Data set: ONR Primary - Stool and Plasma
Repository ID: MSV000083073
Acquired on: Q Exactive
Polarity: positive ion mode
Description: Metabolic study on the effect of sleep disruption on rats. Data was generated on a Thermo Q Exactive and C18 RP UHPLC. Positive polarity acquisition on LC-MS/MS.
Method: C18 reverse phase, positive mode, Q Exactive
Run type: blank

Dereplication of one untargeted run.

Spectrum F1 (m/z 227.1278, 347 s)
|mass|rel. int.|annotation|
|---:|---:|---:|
|55.0551|17|C4H7+|
|67.0549|22|C5H7+|
|81.0704|12|C6H9+|
|83.0861|13|C6H11+|
|91.0547|26|C7H7+|
|97.1016|44|C7H13+|
|107.0859|27|C8H11+|
|109.1018|19|C8H13+|
|117.0701|58|C9H9+|
|121.0650|24|C8H9O+|
|125.0963|60|C8H13O+|
|129.0701|16|C10H9+ (loss of C2H10O4)|
|131.0855|15|C10H11+ (loss of C2H8O4)|
|135.0446|13||
|143.0851|16|C11H11+ (loss of CH8O4)|
|149.0600|37|C9H9O2+ (loss of C3H10O2)|
|157.1012|15||
|171.0806|14||
|171.1167|19||
|189.1124|29|C9H17O4+ (loss of C3H2)|
|212.0836|13||
|227.1279|100|precursor|
Result: The ion is C12H19O4+. (p = 0.93)

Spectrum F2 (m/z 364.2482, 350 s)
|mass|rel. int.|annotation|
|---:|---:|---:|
|71.0862|66|C5H11+|
|81.0704|4||
|85.0154|3||
|95.0861|4|C7H11+|
|99.0809|40|C6H11O+|
|116.1572|3||
|124.0688|3||
|136.0752|6|C8H10NO+|
|148.0757|21|C9H10NO+|
|149.0837|5||
|150.0911|15|C9H12NO+|
|162.0916|4|C10H12NO+|
|195.1001|4||
|230.1531|4||
|231.7763|3||
|248.1643|100|C15H22NO2+|
|249.1680|6||
|266.1749|12|C15H24NO3+ (loss of C6H10O)|
|313.3444|3||
|364.2503|8|precursor|
Result: The ion is C21H34NO4+. (p = 0.99)

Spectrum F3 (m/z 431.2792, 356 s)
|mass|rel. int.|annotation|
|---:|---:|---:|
|55.0551|11|C4H7+|
|69.0705|14|C5H9+|
|93.0705|11|C7H9+|
|95.0860|20|C7H11+|
|159.0806|32|C11H11O+|
|173.0604|10|C11H9O2+|
|187.0752|15|C12H11O2+|
|189.0549|19|C11H9O3+|
|199.0756|14|C13H11O2+|
|203.0703|49|C12H11O3+|
|215.0703|100|C13H11O3+|
|229.0861|33|C14H13O3+|
|283.1338|34||
|299.1644|82|C19H23O3+|
|300.1666|13||
|301.1432|26|C18H21O4+|
|301.1776|13||
|367.2632|11|C25H35O2+ (loss of CH2O2 + H2O)|
|385.2729|9||
|395.2566|22||
|413.2663|55||
|431.2791|38|precursor|
Result: The ion is C26H39O5+. (p = 0.98)

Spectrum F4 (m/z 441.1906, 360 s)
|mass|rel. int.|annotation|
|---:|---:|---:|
|107.0857|5|C8H11+|
|109.1014|8|C8H13+|
|121.1015|5|C9H13+|
|123.1170|7|C9H15+|
|137.0592|7|C8H9O2+|
|139.0391|14|C7H7O3+|
|145.1010|13|C11H13+|
|151.0754|12|C9H11O2+|
|159.0804|38|C11H11O+|
|163.0752|13|C10H11O2+|
|163.1481|7|C12H19+|
|164.0832|30|C10H12O2+•|
|173.0961|23|C12H13O+|
|177.0910|52|C11H13O2+|
|191.1066|29|C12H15O2+|
|205.1589|13|C14H21O+|
|209.0444|55|C10H9O5+|
|219.1380|10|C14H19O2+|
|233.1536|60|C15H21O2+|
|234.1612|100|C15H22O2+•|
|235.1668|14||
|303.2316|5||
Result: Tentative composition C25H29O7+. (p = 0.78)

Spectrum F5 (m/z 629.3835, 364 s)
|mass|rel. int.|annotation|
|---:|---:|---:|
|187.1117|56|C13H15O+|
|188.1146|3||
|199.1117|3||
|213.1266|2||
|227.1430|2||
|269.1901|6|C19H25O+|
|315.1953|100|C20H27O3+|
|316.1985|10||
Result: The ion is C40H53O6+. Class: Prenol lipids. (p = 0.96)

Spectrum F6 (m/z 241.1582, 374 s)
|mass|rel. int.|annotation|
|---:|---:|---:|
|56.9655|3||
|57.0706|3|C4H9+|
|58.9609|4||
|66.0892|4||
|81.0705|7|C6H9+|
|93.0706|4|C7H9+|
|129.0707|4|C10H9+|
|133.9943|4||
|137.9267|5||
|157.1011|5|C12H13+ (loss of C5H8O)|
|159.1171|6|C12H15+ (loss of C5H6O)|
|171.1173|10|C13H15+ (loss of C4H6O)|
|185.0971|5|C13H13O+ (loss of C4H8)|
|185.1326|11|C14H17+ (loss of C3H4O)|
|199.1116|41|C14H15O+ (loss of C3H6)|
|199.1479|6|C15H19+ (loss of C2H2O)|
|226.1348|6|C16H18O+•|
|241.1589|100|precursor|
Result: The ion is C17H21O+. (p = 0.98)

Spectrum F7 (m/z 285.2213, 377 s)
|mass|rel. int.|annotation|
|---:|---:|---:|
|95.0862|17|C7H11+|
|109.1015|19|C8H13+|
|123.1173|10|C9H15+|
|131.0855|17|C10H11+|
|133.1017|10|C10H13+|
|143.0851|11|C11H11+|
|145.1010|26|C11H13+|
|147.1166|13|C11H15+|
|157.1017|12|C12H13+|
|159.1171|18|C12H15+|
|173.1331|14|C13H17+|
|175.1118|10|C12H15O+|
|175.1490|10|C13H19+|
|185.1322|11|C14H17+|
|187.1483|12|C14H19+ (loss of C6H10O)|
|197.1328|17|C15H17+ (loss of C5H12O)|
|201.1638|23|C15H21+ (loss of C5H8O)|
|225.1635|10|C17H21+ (loss of C3H8O)|
|239.1791|22|C18H23+ (loss of C2H6O)|
|257.2255|15||
|267.2106|15|C20H27+ (loss of H2O)|
|285.2211|100|precursor|
Result: The ion is C20H29O+. (p = 1.00)

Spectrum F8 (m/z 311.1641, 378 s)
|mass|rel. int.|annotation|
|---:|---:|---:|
|195.1169|9|C15H15+|
|208.0885|3||
|213.1264|2||
|222.1037|17|C16H14O+•|
|223.1116|56|C16H15O+ (loss of C4H8O2)|
|224.1168|6||
|225.1273|14|C16H17O+ (loss of C4H6O2)|
|237.1632|3||
|241.1223|3||
|250.1346|5||
|265.1585|100|C19H21O+ (loss of CH2O2)|
|266.1618|9||
|267.1741|19|C19H23O+ (loss of CO2)|
|283.1691|100|C19H23O2+ (loss of CO)|
|284.1727|11||
|311.1644|30|precursor|
Result: The ion is C20H23O3+. (p = 0.97)

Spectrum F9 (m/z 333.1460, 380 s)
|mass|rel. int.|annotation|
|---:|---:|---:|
|95.0858|1||
|97.0656|1||
|107.0859|1||
|119.0858|1||
|121.1016|1||
|133.1015|1||
|143.0854|1||
|147.1165|1||
|171.1179|1||
|173.1327|1||
|195.1180|1||
|197.1327|1||
|199.1479|2|C15H19+|
|251.1774|1||
|269.1903|3||
|287.2007|3||
|297.1858|1||
|305.1510|30|C19H22NaO2+ (loss of CO)|
|306.1550|1||
|315.1608|1||
|315.1938|3||
|333.1458|100|precursor|
Result: The ion is C20H22NaO3+. Another ion of the same compound would help confirm this. (p = 0.95)

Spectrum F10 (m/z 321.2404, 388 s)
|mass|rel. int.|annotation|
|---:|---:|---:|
|69.0704|5|C5H9+|
|71.0862|8|C5H11+|
|81.0706|7|C6H9+|
|95.0860|9|C7H11+|
|107.0858|5|C8H11+|
|109.1018|5|C8H13+|
|121.0657|4|C8H9O+|
|141.1279|7|C9H17O+|
|147.1162|6|C11H15+|
|275.2014|7||
|303.1960|6||
|303.2298|5|C18H32NaO2+ (loss of H2O)|
|321.2397|100|precursor|
Result: The ion is C18H34NaO3+. Another ion of the same compound would help confirm this. (p = 0.92)

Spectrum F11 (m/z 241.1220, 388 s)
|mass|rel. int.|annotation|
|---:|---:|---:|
|91.0547|23|C7H7+|
|103.0545|3|C8H7+|
|105.0701|10|C8H9+|
|111.0445|15|C6H7O2+|
|113.0602|4|C6H9O2+|
|115.0545|7|C9H7+|
|117.0701|53|C9H9+|
|129.0700|14|C10H9+|
|135.0803|4|C9H11O+|
|137.0594|7|C8H9O2+|
|141.0700|3|C11H9+|
|143.0857|9|C11H11+ (loss of C5H6O2)|
|149.0597|5|C9H9O2+ (loss of C7H8)|
|163.0750|3|C10H11O2+ (loss of C6H6)|
|166.0779|4||
|181.1014|10|C14H13+ (loss of C2H4O2)|
|194.0725|6|C14H10O+•|
|209.0960|9|C15H13O+ (loss of CH4O)|
|210.1040|6|C15H14O+•|
|213.1270|3|C15H17O+ (loss of CO)|
|226.0988|16|C15H14O2+•|
|241.1222|100|precursor|
Result: The ion is C16H17O2+. (p = 1.00)

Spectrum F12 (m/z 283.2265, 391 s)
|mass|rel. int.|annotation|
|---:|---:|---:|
|55.0549|30|C4H7+|
|67.0550|61|C5H7+|
|69.0705|77|C5H9+|
|81.0704|97|C6H9+|
|83.0860|86|C6H11+|
|93.0704|51|C7H9+|
|95.0859|100|C7H11+|
|97.0652|15|C6H9O+|
|107.0855|44|C8H11+|
|109.1016|61|C8H13+|
|111.0809|33|C7H11O+|
|121.1015|59|C9H13+|
|123.1168|38|C9H15+|
|135.1168|83|C10H15+|
|137.1323|22|C10H17+|
|149.1324|29|C11H17+|
|159.1162|15||
|163.1120|19||
|219.2106|26||
|229.1947|25|C17H25+ (loss of 3 H2O)|
|247.2055|43|C17H27O+ (loss of 2 H2O)|
|265.2155|70||
Result: Level 3: related to FA 18:2;O, with -CH2 (-14.0157 Da). Ion C17H31O3+, neutral C17H30O3. Likely change: one CH2 fewer (demethylated form or lower homolog). Treat the relationship as a lead only.

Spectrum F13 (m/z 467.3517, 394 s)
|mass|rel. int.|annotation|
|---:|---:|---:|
|81.0704|17|C6H9+|
|95.0859|31|C7H11+|
|107.0858|33|C8H11+|
|109.1014|24|C8H13+|
|119.0857|34|C9H11+|
|121.1012|27|C9H13+|
|133.1011|29|C10H13+|
|145.1012|26|C11H13+|
|159.1168|26|C12H15+|
|161.1323|21|C12H17+|
|163.1480|18|C12H19+|
|173.1324|18|C13H17+|
|175.1480|34|C13H19+|
|187.1480|32|C14H19+|
|189.1636|86|C14H21+|
|201.1636|100|C15H21+|
|213.1634|40|C16H21+|
|215.1793|31|C16H23+|
|217.1584|19|C15H21O+|
|219.1740|28|C15H23O+|
|407.3303|58||
|467.3531|18|precursor|
Result: The ion is C31H47O3+. Class: Prenol lipids. (p = 0.99)

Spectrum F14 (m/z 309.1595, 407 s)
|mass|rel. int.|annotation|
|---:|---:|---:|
|69.0707|2||
|81.0703|2||
|209.0591|3||
|224.0700|2||
|238.0733|96|C14H10N2O2+•|
|239.0808|42||
|240.0846|3||
|245.0685|2||
|249.0775|5||
|251.0809|5||
|252.0864|3||
|291.1494|5|C19H19N2O+ (loss of H2O)|
|292.1317|5||
|309.1593|100|precursor|
Result: Ion C19H21N2O2+, likely [M+H]+ of C19H20N2O2; structure open. Class: Anthracenes. (p = 0.99).
Candidates for C19H20N2O2 [M+H]+, with the chance of each: 7% 1-amino-4-(pentylamino)anthracene-9,10-dione, CCCCCNc1ccc(N)c2c1C(=O)c1ccccc1C2=O; 5% CC(C)CCNc1ccc(N)c2c1C(=O)c1ccccc1C2=O (in silico); 88% not listed

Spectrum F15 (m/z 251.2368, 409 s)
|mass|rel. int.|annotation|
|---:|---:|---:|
|55.0550|21|C4H7+|
|57.0342|41|C3H5O+|
|57.0706|43|C4H9+|
|67.0548|42|C5H7+|
|69.0706|37|C5H9+|
|71.0862|27|C5H11+|
|81.0704|63|C6H9+|
|83.0861|23|C6H11+|
|93.0702|16|C7H9+|
|95.0859|98|C7H11+|
|97.1013|22|C7H13+|
|109.1014|44|C8H13+|
|121.1011|23|C9H13+|
|135.1167|16|C10H15+|
|149.1322|14|C11H17+|
|151.1478|12|C11H19+|
|155.1429|47|C10H19O+ (loss of C7H12)|
|169.1586|73|C11H21O+ (loss of C6H10)|
|195.1165|18||
|209.1327|23||
|229.0745|15||
|251.2365|100|precursor|
Result: The ion is C17H31O+. Class: Organooxygen compounds. (p = 1.00)

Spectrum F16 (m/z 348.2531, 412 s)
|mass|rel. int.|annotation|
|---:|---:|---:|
|71.0861|16|C5H11+|
|81.0703|5|C6H9+|
|88.9866|3||
|93.0702|4|C7H9+|
|99.0808|8|C6H11O+|
|150.0417|3||
|162.0915|4|C10H12NO+|
|168.8636|3||
|172.8444|4||
|176.1068|7|C11H14NO+|
|232.1693|83|C15H22NO+|
|233.1731|7||
|239.1072|7||
|250.1804|10|C15H24NO2+ (loss of C6H10O)|
|330.2424|6|C21H32NO2+ (loss of H2O)|
|331.1891|4||
|348.2540|100|precursor|
Result: The ion is C21H34NO3+. (p = 1.00)

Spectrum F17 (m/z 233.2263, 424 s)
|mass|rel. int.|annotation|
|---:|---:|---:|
|55.0549|7|C4H7+|
|67.0550|38|C5H7+|
|69.0706|10|C5H9+|
|79.0548|19|C6H7+|
|81.0705|47|C6H9+|
|83.0861|8|C6H11+|
|91.0551|6|C7H7+|
|93.0704|39|C7H9+|
|95.0860|52|C7H11+|
|107.0859|30|C8H11+|
|108.0890|4||
|109.1014|14|C8H13+|
|121.1014|100|C9H13+|
|123.1174|5|C9H15+|
|135.1169|97|C10H15+ (loss of C7H14)|
|137.1322|14|C10H17+ (loss of C7H12)|
|149.1322|32|C11H17+ (loss of C6H12)|
|150.0552|5||
|151.1481|13|C11H19+ (loss of C6H10)|
|163.1483|16|C12H19+ (loss of C5H10)|
|177.1639|4|C13H21+ (loss of C4H8)|
|233.2262|96|precursor|
Result: The ion is C17H29+. (p = 1.00).
Candidates for C17H30O [M+H-H2O]+, with the chance of each: 11% heptadeca-7,9,12-trien-6-ol, CCCCC=CCC=CC=CC(O)CCCCC; 4% C=CCCCCCC(O)C=CC=CCCCCC (in silico); 85% not listed

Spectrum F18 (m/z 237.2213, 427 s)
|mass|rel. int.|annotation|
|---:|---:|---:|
|55.0551|9|C4H7+|
|57.0707|90|C4H9+|
|67.0549|25|C5H7+|
|69.0705|13|C5H9+|
|71.0862|94|C5H11+|
|79.0546|6|C6H7+|
|81.0704|58|C6H9+|
|83.0859|10|C6H11+|
|93.0702|16|C7H9+|
|95.0859|20|C7H11+|
|97.1015|7|C7H13+|
|107.0857|14|C8H11+|
|109.1018|14|C8H13+|
|121.1014|10|C9H13+|
|123.1169|17|C9H15+|
|133.1040|10||
|135.1169|9|C10H15+|
|141.1274|38|C9H17O+ (loss of C7H12)|
|161.1337|8||
|219.2089|8||
|237.2212|100|precursor|
Result: The ion is C16H29O+. (p = 1.00)

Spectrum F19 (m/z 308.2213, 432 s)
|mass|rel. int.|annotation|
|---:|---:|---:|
|57.0706|7|C4H9+|
|67.0548|13|C5H7+|
|71.0859|7|C5H11+|
|79.0549|7|C6H7+|
|81.0704|35|C6H9+|
|83.0860|4|C6H11+|
|85.0651|5|C5H9O+|
|91.9022|4||
|93.0703|7|C7H9+|
|95.0863|6|C7H11+|
|105.0699|5|C8H9+|
|107.0862|5|C8H11+|
|108.0813|8|C7H10N+|
|109.0648|16|C7H9O+|
|119.0856|5|C9H11+|
|133.1011|14|C10H13+|
|141.1269|5|C9H17O+|
|150.0914|9|C9H12NO+|
|151.1117|6|C10H15O+|
|290.2115|24|C18H28NO2+ (loss of H2O)|
|291.2338|7||
|308.2216|100|precursor|
Result: The ion is C18H30NO3+. (p = 0.99)

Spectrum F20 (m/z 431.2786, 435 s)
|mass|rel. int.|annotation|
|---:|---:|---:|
|57.0707|11|C4H9+|
|69.0706|11|C5H9+|
|71.0862|9|C5H11+|
|81.0706|9|C6H9+|
|83.0859|10|C6H11+|
|95.0858|10|C7H11+|
|159.0804|18|C11H11O+|
|173.0594|28|C11H9O2+|
|177.0545|19|C10H9O3+|
|187.0748|10|C12H11O2+|
|189.0544|48|C11H9O3+|
|199.0750|12|C13H11O2+|
|203.0703|60|C12H11O3+|
|215.0701|100|C13H11O3+|
|229.0858|35|C14H13O3+|
|269.1159|12||
|283.1320|32||
|289.1792|13||
|299.1636|75||
|301.1418|18||
|301.1800|21|C19H25O3+|
|413.2657|66||
Result: The ion is C26H39O5+. (p = 0.98)
